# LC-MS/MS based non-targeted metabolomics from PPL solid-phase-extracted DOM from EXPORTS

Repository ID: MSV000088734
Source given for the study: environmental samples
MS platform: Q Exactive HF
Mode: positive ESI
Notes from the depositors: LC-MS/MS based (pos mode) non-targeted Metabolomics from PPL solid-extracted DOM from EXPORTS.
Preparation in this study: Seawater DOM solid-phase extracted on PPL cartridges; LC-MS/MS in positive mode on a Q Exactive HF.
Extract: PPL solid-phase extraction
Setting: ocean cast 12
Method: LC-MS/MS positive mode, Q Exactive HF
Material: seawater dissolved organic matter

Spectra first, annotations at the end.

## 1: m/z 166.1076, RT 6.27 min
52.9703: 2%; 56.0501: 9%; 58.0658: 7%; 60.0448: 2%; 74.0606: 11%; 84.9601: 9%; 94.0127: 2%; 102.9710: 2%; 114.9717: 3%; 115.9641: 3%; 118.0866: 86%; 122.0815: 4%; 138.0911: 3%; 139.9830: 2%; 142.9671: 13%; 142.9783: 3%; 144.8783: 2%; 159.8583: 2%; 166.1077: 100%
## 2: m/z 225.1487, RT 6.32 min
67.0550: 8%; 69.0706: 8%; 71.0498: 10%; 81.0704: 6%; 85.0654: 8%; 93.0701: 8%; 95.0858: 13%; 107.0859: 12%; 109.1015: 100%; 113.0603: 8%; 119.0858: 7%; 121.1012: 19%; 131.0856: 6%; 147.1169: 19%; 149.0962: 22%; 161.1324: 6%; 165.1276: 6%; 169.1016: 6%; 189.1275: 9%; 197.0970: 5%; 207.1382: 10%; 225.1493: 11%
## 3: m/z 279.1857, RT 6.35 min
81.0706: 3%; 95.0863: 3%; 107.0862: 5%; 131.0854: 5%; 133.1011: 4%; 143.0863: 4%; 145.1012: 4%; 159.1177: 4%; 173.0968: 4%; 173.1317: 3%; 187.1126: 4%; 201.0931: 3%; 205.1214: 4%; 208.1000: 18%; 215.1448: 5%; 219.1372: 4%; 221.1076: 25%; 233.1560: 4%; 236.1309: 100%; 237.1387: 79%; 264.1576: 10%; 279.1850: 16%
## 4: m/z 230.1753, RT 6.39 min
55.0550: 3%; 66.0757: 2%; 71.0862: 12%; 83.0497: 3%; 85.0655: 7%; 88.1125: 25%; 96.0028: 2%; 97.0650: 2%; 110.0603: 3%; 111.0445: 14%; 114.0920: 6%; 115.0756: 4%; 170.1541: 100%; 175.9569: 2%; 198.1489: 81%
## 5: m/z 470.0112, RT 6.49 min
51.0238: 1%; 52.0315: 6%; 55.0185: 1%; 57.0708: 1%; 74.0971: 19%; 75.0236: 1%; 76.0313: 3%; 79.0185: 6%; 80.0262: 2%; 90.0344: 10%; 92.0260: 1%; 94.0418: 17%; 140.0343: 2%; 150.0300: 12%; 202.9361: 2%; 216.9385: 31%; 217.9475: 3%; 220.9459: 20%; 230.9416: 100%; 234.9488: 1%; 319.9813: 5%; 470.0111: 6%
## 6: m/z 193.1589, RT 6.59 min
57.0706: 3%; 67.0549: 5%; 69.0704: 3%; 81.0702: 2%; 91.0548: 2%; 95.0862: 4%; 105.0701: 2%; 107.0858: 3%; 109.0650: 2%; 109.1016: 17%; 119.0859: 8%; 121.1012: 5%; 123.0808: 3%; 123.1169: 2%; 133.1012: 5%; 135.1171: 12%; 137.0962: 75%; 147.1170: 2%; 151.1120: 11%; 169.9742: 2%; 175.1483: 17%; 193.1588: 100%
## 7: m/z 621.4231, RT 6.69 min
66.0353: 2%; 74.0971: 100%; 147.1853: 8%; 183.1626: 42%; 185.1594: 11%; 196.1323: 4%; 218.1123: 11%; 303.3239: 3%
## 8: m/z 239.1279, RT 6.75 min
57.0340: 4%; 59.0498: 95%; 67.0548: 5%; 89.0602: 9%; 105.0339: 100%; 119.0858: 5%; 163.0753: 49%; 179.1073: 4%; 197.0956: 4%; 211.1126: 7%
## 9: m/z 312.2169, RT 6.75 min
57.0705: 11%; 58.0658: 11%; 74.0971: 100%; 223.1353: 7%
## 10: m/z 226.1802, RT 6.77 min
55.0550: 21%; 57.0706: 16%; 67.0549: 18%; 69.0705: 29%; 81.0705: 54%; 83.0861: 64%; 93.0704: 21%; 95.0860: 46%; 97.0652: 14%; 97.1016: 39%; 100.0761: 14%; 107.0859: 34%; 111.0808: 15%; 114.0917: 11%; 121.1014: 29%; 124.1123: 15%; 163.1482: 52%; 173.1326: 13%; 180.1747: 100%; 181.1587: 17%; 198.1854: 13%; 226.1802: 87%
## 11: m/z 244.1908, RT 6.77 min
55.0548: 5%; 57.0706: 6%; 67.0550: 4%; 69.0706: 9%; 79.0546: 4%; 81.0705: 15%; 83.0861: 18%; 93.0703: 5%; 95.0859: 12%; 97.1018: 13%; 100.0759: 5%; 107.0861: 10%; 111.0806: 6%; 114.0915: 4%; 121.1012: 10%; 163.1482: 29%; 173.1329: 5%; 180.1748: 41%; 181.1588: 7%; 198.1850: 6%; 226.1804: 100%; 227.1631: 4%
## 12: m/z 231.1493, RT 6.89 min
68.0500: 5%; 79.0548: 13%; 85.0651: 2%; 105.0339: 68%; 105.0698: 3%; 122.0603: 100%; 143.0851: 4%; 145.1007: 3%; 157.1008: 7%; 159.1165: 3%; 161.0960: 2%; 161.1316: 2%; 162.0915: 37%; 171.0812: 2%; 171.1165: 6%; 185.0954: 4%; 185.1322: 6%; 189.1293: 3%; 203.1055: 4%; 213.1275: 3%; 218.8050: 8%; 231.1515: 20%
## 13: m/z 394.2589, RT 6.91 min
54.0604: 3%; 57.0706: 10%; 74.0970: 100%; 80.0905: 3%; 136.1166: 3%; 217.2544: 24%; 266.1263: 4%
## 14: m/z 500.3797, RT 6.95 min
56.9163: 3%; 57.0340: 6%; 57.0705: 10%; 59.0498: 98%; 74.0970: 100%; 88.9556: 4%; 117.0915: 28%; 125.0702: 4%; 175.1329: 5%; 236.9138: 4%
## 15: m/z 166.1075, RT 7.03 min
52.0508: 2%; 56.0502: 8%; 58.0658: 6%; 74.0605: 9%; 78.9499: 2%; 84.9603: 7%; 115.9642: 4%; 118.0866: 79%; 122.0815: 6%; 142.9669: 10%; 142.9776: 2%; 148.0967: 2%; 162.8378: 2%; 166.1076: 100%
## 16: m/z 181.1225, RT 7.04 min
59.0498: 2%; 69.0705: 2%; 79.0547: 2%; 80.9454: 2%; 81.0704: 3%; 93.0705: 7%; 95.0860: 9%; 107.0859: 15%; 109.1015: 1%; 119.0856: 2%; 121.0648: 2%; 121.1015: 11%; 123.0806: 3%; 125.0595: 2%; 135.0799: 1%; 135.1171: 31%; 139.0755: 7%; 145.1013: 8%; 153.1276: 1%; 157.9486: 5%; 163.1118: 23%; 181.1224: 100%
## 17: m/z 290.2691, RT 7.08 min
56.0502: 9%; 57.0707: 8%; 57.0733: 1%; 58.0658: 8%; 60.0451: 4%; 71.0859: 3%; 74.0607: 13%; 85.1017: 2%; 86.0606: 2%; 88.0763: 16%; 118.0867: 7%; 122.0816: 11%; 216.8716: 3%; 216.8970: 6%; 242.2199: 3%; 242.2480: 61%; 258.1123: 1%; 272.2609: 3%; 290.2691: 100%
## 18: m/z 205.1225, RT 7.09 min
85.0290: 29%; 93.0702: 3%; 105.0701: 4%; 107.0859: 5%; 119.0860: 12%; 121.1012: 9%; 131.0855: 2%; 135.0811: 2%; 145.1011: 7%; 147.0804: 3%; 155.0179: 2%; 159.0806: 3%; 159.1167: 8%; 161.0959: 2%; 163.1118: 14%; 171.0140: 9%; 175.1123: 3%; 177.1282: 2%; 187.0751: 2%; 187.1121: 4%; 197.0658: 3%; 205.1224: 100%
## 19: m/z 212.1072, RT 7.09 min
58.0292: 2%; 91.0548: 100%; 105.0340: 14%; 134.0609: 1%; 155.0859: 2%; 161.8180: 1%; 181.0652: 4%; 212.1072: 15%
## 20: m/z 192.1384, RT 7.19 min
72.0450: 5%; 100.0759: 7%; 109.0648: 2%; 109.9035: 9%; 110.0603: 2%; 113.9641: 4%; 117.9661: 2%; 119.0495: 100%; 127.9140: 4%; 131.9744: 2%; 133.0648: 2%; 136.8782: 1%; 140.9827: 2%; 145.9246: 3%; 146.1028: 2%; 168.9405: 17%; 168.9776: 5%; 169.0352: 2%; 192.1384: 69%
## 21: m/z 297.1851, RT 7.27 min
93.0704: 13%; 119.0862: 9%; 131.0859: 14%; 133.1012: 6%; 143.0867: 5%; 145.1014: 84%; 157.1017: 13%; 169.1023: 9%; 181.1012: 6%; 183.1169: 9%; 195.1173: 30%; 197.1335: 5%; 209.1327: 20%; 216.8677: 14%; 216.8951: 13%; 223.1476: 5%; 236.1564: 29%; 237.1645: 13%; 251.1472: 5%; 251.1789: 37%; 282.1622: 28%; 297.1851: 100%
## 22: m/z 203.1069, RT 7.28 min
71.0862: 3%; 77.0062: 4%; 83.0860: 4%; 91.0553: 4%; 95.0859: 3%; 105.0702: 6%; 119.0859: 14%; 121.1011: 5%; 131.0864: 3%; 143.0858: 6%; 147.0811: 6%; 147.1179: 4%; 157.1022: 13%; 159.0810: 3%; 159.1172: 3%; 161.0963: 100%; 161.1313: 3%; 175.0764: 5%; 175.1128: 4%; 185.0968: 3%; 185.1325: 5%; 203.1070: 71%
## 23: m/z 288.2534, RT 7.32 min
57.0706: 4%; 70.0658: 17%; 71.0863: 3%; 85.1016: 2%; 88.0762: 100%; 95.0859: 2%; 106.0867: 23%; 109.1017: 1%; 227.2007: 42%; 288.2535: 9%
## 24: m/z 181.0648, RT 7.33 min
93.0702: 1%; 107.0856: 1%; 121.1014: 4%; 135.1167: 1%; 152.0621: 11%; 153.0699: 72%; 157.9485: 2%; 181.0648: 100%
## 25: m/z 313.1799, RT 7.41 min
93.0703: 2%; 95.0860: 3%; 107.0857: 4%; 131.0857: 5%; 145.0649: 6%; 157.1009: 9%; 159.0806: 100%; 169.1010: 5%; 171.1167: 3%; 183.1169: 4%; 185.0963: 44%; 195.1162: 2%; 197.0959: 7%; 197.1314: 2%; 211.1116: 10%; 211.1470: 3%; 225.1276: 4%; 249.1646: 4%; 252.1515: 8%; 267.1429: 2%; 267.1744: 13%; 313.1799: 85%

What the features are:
1 (166.1076): Composition C6H16NO4+; not identified further.
Ranked candidates for C6H15NO4 [M+H]+: 0.45 2-hydroxy-N,N-bis(2-hydroxyethyl)ethanamine oxide, [O-][N+](CCO)(CCO)CCO; 0.55 none of these
Annotated peaks: m/z 56.0501 C3H6N+; m/z 58.0658 C3H8N+; m/z 74.0606 C3H8NO+ (loss of C3H8O3); m/z 118.0866 C5H12NO2+ (loss of CH4O2); m/z 122.0815 C4H12NO3+ (loss of C2H4O); m/z 166.1077 C6H16NO4+ precursor
2 (225.1487): C13H21O3+; most likely C13H20O3 as [M+H]+. No structure assigned.
Annotated peaks: m/z 67.0550 C5H7+; m/z 69.0706 C5H9+; m/z 71.0498 C4H7O+; m/z 81.0704 C6H9+; m/z 85.0654 C5H9O+; m/z 93.0701 C7H9+; m/z 95.0858 C7H11+; m/z 107.0859 C8H11+; m/z 109.1015 C8H13+; m/z 113.0603 C6H9O2+; m/z 119.0858 C9H11+; m/z 121.1012 C9H13+; m/z 131.0856 C10H11+ (loss of C3H10O3); m/z 147.1169 C11H15+ (loss of C2H6O3); m/z 149.0962 C10H13O+ (loss of C3H8O2); m/z 161.1324 C12H17+ (loss of CH2O2 + H2O); m/z 165.1276 C11H17O+ (loss of C2H4O2); m/z 189.1275 C13H17O+ (loss of 2 H2O); m/z 207.1382 C13H19O2+ (loss of H2O); m/z 225.1493 C13H21O3+ precursor
3 (279.1857): C19H23N2+; most likely C19H22N2 as [M+H]+. No structure assigned.
Ranked candidates for C19H22N2 [M+H]+: 0.10 CCN(c1ccc(-c2cc3ccccc3[nH]2)cc1)C(C)C (in silico); 0.90 none of these
Annotated peaks: m/z 107.0862 C8H11+; m/z 131.0854 C10H11+; m/z 159.1177 C12H15+; m/z 208.1000 C14H12N2+•; m/z 221.1076 C15H13N2+ (loss of C4H10); m/z 236.1309 C16H16N2+•; m/z 237.1387 C16H17N2+ (loss of C3H6); m/z 279.1850 C19H23N2+ precursor
4 (230.1753): C12H24NO3+; most likely C12H23NO3 as [M+H]+. No structure assigned.
Annotated peaks: m/z 71.0862 C5H11+; m/z 85.0655 C5H9O+; m/z 88.1125 C5H14N+; m/z 111.0445 C6H7O2+; m/z 114.0920 C6H12NO+; m/z 115.0756 C6H11O2+; m/z 170.1541 C10H20NO+ (loss of C2H4O2); m/z 198.1489 C11H20NO2+ (loss of CH4O)
5 (470.0112): C19H13IN5O2, seen as [M]+. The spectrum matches Iodonitrotetrazolium, c1cccc(-c2nn(-c3ccc(I)cc3)[n+](-c3ccc([N+](=O)[O-])cc3)n2)c1 (MSI level 2).
6 (193.1589): Level 3: related to the [M+H]+ ion of Cashmeran, CC1C(C)(C)C2=C(C(=O)CCC2)C1(C)C, with -CH2 (-14.0157 Da). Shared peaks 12, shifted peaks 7. Formula C13H20O, [M+H]+. Likely change: one CH2 fewer (demethylated form or lower homolog). Treat the relationship as a lead only.
Annotated peaks: m/z 67.0549 C5H7+; m/z 69.0704 C5H9+; m/z 81.0702 C6H9+; m/z 91.0548 C7H7+; m/z 95.0862 C7H11+ (loss of C6H10O); m/z 105.0701 C8H9+ (loss of C5H12O); m/z 107.0858 C8H11+ (loss of C5H10O); m/z 109.0650 C7H9O+ (loss of C6H12); m/z 109.1016 C8H13+ (loss of C5H8O); m/z 119.0859 C9H11+ (loss of C4H10O); m/z 121.1012 C9H13+ (loss of C4H8O); m/z 123.0808 C8H11O+ (loss of C5H10); m/z 123.1169 C9H15+ (loss of C4H6O); m/z 133.1012 C10H13+ (loss of C3H8O); m/z 135.1171 C10H15+ (loss of C3H6O); m/z 137.0962 C9H13O+ (loss of C4H8); m/z 147.1170 C11H15+ (loss of C2H6O); m/z 151.1120 C10H15O+ (loss of C3H6); m/z 175.1483 C13H19+ (loss of H2O); m/z 193.1588 C13H21O+ precursor
7 (621.4231): No confident match or formula.
8 (239.1279): C13H19O4+; most likely C13H18O4 as [M+H]+. No structure assigned.
Ranked candidates for C13H18O4 [M+H]+: 0.14 2-[2-(2-methoxyethoxy)ethoxy]-1-phenylethanone, COCCOCCOCC(=O)c1ccccc1; 0.09 1-(2-hydroxypropoxy)propan-2-yl benzoate, CC(O)COCC(C)OC(=O)c1ccccc1; 0.77 none of these
Annotated peaks: m/z 57.0340 C3H5O+; m/z 59.0498 C3H7O+; m/z 67.0548 C5H7+; m/z 89.0602 C4H9O2+; m/z 105.0339 C7H5O+; m/z 119.0858 C9H11+; m/z 163.0753 C10H11O2+ (loss of C3H8O2); m/z 179.1073 C11H15O2+ (loss of C2H4O2)
9 (312.2169): Composition C17H30NO4+; not identified further.
Annotated peaks: m/z 57.0705 C4H9+
10 (226.1802): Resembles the [M+H-H2O]+ spectrum of FA 13:1;O2 (m/z 227.1642); the precursor differs by +HN -O. 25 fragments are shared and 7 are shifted. That gives C13H24NO2+. Suggests O replaced by NH (such as acid to amide). Treat the relationship as a lead only. Possibly an in-source product of 11.
Annotated peaks: m/z 55.0550 C4H7+; m/z 57.0706 C4H9+; m/z 67.0549 C5H7+; m/z 69.0705 C5H9+; m/z 81.0705 C6H9+; m/z 83.0861 C6H11+; m/z 93.0704 C7H9+; m/z 95.0860 C7H11+; m/z 97.0652 C6H9O+; m/z 97.1016 C7H13+; m/z 100.0761 C5H10NO+; m/z 107.0859 C8H11+; m/z 111.0808 C7H11O+; m/z 114.0917 C6H12NO+; m/z 121.1014 C9H13+; m/z 124.1123 C8H14N+; m/z 163.1482 C12H19+ (loss of CH5NO2); m/z 180.1747 C12H22N+ (loss of CH2O2); m/z 181.1587 C12H21O+ (loss of CH3NO); m/z 226.1802 C13H24NO2+ precursor
11 (244.1908): C13H26NO3+; most likely C13H25NO3 as [M+H]+. No structure assigned.
Ranked candidates for C13H25NO3 [M+H]+: 0.21 13-amino-13-oxotridecanoic acid, NC(=O)CCCCCCCCCCCC(=O)O (in silico); 0.79 none of these
Annotated peaks: m/z 55.0548 C4H7+; m/z 57.0706 C4H9+; m/z 67.0550 C5H7+; m/z 69.0706 C5H9+; m/z 79.0546 C6H7+; m/z 81.0705 C6H9+; m/z 83.0861 C6H11+; m/z 93.0703 C7H9+; m/z 95.0859 C7H11+; m/z 97.1018 C7H13+; m/z 100.0759 C5H10NO+; m/z 107.0861 C8H11+; m/z 111.0806 C7H11O+; m/z 114.0915 C6H12NO+; m/z 121.1012 C9H13+; m/z 163.1482 C12H19+ (loss of CH7NO3); m/z 173.1329 C13H17+ (loss of H9NO3); m/z 180.1748 C12H22N+ (loss of CH2O2 + H2O); m/z 181.1588 C12H21O+ (loss of CH5NO2); m/z 198.1850 C12H24NO+ (loss of CH2O2); m/z 226.1804 C13H24NO2+ (loss of H2O)
12 (231.1493): C14H19N2O+; most likely C14H18N2O as [M+H]+. No structure assigned. Class: Benzene and substituted derivatives.
Annotated peaks: m/z 68.0500 C4H6N+; m/z 79.0548 C6H7+; m/z 105.0339 C7H5O+; m/z 122.0603 C7H8NO+; m/z 143.0851 C11H11+ (loss of C3H8N2O); m/z 157.1008 C12H13+ (loss of C2H6N2O); m/z 162.0915 C10H12NO+ (loss of C4H7N); m/z 171.1165 C13H15+ (loss of CH4N2O); m/z 231.1515 C14H19N2O+ precursor
13 (394.2589): Composition C22H36NO5+; not identified further.
Annotated peaks: m/z 57.0706 C4H9+; m/z 74.0970 C4H12N+
14 (500.3797): Composition C24H54NO9+; not identified further. Class: Organooxygen compounds.
Annotated peaks: m/z 57.0340 C3H5O+; m/z 57.0705 C4H9+; m/z 59.0498 C3H7O+; m/z 117.0915 C6H13O2+; m/z 175.1329 C9H19O3+
15 (166.1075): Composition C6H16NO4+; not identified further.
Ranked candidates for C6H15NO4 [M+H]+: 0.48 2-hydroxy-N,N-bis(2-hydroxyethyl)ethanamine oxide, [O-][N+](CCO)(CCO)CCO; 0.52 none of these
Annotated peaks: m/z 56.0502 C3H6N+; m/z 58.0658 C3H8N+; m/z 74.0605 C3H8NO+ (loss of C3H8O3); m/z 118.0866 C5H12NO2+ (loss of CH4O2); m/z 122.0815 C4H12NO3+ (loss of C2H4O); m/z 166.1076 C6H16NO4+ precursor
16 (181.1225): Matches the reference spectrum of Dihydroactinidiolide. Formula C11H16O2, ion [M+H]+, structure CC1(C)CCCC2(C)OC(=O)C=C12.
Annotated peaks: m/z 59.0498 C3H7O+; m/z 69.0705 C5H9+; m/z 79.0547 C6H7+; m/z 81.0704 C6H9+; m/z 93.0705 C7H9+ (loss of C4H8O2); m/z 95.0860 C7H11+ (loss of C4H6O2); m/z 107.0859 C8H11+ (loss of C3H6O2); m/z 109.1015 C8H13+ (loss of C3H4O2); m/z 119.0856 C9H11+ (loss of C2H6O2); m/z 121.0648 C8H9O+ (loss of C3H8O); m/z 121.1015 C9H13+ (loss of C2H4O2); m/z 123.0806 C8H11O+ (loss of C3H6O); m/z 125.0595 C7H9O2+ (loss of C4H8); m/z 135.1171 C10H15+ (loss of CH2O2); m/z 139.0755 C8H11O2+ (loss of C3H6); m/z 145.1013 C11H13+ (loss of 2 H2O); m/z 153.1276 C10H17O+ (loss of CO); m/z 163.1118 C11H15O+ (loss of H2O); m/z 181.1224 C11H17O2+ precursor
17 (290.2691): Composition C16H36NO3+; not identified further.
Annotated peaks: m/z 56.0502 C3H6N+; m/z 57.0707 C4H9+; m/z 58.0658 C3H8N+; m/z 60.0451 C2H6NO+; m/z 71.0859 C5H11+; m/z 74.0607 C3H8NO+; m/z 88.0763 C4H10NO+; m/z 118.0867 C5H12NO2+; m/z 122.0816 C4H12NO3+; m/z 242.2480 C15H32NO+ (loss of CH4O2); m/z 290.2691 C16H36NO3+ precursor
18 (205.1225): Composition C13H17O2+; not identified further.
Annotated peaks: m/z 85.0290 C4H5O2+; m/z 93.0702 C7H9+; m/z 105.0701 C8H9+; m/z 107.0859 C8H11+ (loss of C5H6O2); m/z 119.0860 C9H11+ (loss of C4H6O2); m/z 121.1012 C9H13+ (loss of C4H4O2); m/z 131.0855 C10H11+ (loss of C3H6O2); m/z 135.0811 C9H11O+ (loss of C4H6O); m/z 145.1011 C11H13+ (loss of C2H4O2); m/z 147.0804 C10H11O+ (loss of C3H6O); m/z 159.0806 C11H11O+ (loss of C2H6O); m/z 159.1167 C12H15+ (loss of CH2O2); m/z 161.0959 C11H13O+ (loss of C2H4O); m/z 163.1118 C11H15O+ (loss of C2H2O); m/z 175.1123 C12H15O+ (loss of CH2O); m/z 177.1282 C12H17O+ (loss of CO); m/z 187.1121 C13H15O+ (loss of H2O); m/z 205.1224 C13H17O2+ precursor
19 (212.1072): Composition C14H14NO+; not identified further. Class: Benzene and substituted derivatives.
Annotated peaks: m/z 91.0548 C7H7+; m/z 105.0340 C7H5O+; m/z 212.1072 C14H14NO+ precursor
20 (192.1384): Composition C12H18NO+; not identified further.
Annotated peaks: m/z 72.0450 C3H6NO+; m/z 100.0759 C5H10NO+ (loss of C7H8); m/z 119.0495 C8H7O+ (loss of C4H11N); m/z 192.1384 C12H18NO+ precursor
21 (297.1851): Composition C20H25O2+; not identified further.
Annotated peaks: m/z 93.0704 C7H9+; m/z 119.0862 C9H11+; m/z 131.0859 C10H11+; m/z 133.1012 C10H13+; m/z 143.0867 C11H11+; m/z 145.1014 C11H13+; m/z 157.1017 C12H13+; m/z 169.1023 C13H13+; m/z 181.1012 C14H13+; m/z 183.1169 C14H15+; m/z 195.1173 C15H15+; m/z 197.1335 C15H17+; m/z 209.1327 C16H17+ (loss of C4H8O2); m/z 236.1564 C18H20+•; m/z 237.1645 C18H21+ (loss of C2H4O2); m/z 282.1622 C19H22O2+•; m/z 297.1851 C20H25O2+ precursor
22 (203.1069): Composition C13H15O2+; not identified further.
Annotated peaks: m/z 105.0702 C8H9+ (loss of C5H6O2); m/z 119.0859 C9H11+ (loss of C4H4O2); m/z 121.1011 C9H13+ (loss of C4H2O2); m/z 143.0858 C11H11+ (loss of C2H4O2); m/z 147.0811 C10H11O+ (loss of C3H4O); m/z 147.1179 C11H15+ (loss of C2O2); m/z 157.1022 C12H13+ (loss of CH2O2); m/z 161.0963 C11H13O+ (loss of C2H2O); m/z 175.0764 C11H11O2+ (loss of C2H4); m/z 175.1128 C12H15O+ (loss of CO); m/z 203.1070 C13H15O2+ precursor
23 (288.2534): C16H33NO3, seen as [M+H]+. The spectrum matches Lauryl diethanolamide, CCCCCCCCCCCC(=O)N(CCO)CCO (MSI level 2). Chain isomers are possible.
Annotated peaks: m/z 70.0658 C4H8N+; m/z 71.0863 C5H11+; m/z 85.1016 C6H13+; m/z 88.0762 C4H10NO+; m/z 95.0859 C7H11+; m/z 106.0867 C4H12NO2+; m/z 109.1017 C8H13+; m/z 227.2007 C14H27O2+ (loss of C2H7NO); m/z 288.2535 C16H34NO3+ precursor
24 (181.0648): Composition C13H9O+; not identified further.
Ranked candidates: 0.30 Fluorenone, O=C1c2ccccc2-c2ccccc21 as [M+H]+; 0.03 2-phenylbenzoic acid, O=C(O)c1ccccc1-c1ccccc1 as [M+H-H2O]+; 0.67 none of these
Annotated peaks: m/z 152.0621 C12H8+•; m/z 153.0699 C12H9+ (loss of CO); m/z 181.0648 C13H9O+ precursor
25 (313.1799): Composition C20H25O3+; not identified further.
Annotated peaks: m/z 131.0857 C10H11+; m/z 145.0649 C10H9O+; m/z 157.1009 C12H13+; m/z 159.0806 C11H11O+; m/z 169.1010 C13H13+; m/z 185.0963 C13H13O+; m/z 197.0959 C14H13O+; m/z 211.1116 C15H15O+; m/z 225.1276 C16H17O+ (loss of C4H8O2); m/z 267.1744 C19H23O+ (loss of CH2O2); m/z 313.1799 C20H25O3+ precursor
